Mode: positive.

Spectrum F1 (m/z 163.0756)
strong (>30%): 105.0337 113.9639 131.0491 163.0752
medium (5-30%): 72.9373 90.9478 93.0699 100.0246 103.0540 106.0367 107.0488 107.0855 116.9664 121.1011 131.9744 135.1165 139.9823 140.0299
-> The ion is C10H11O2+. tR 4.2 min.
Annotated peaks: 93.0699: C7H9+; 103.0540: C8H7+; 105.0337: C7H5O+; 107.0488: C7H7O+; 107.0855: C8H11+; 131.0491: C9H7O+; 163.0752: precursor

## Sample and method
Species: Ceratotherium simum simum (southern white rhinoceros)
Acquired on: Q Exactive
Extract: methanol-water (1:1)
Health: healthy
Method: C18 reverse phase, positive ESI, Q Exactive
Sex: male
Material: feces
Data set: SD Zoo - Rhino fecal samples 2019
Tags: Rhino, fecal
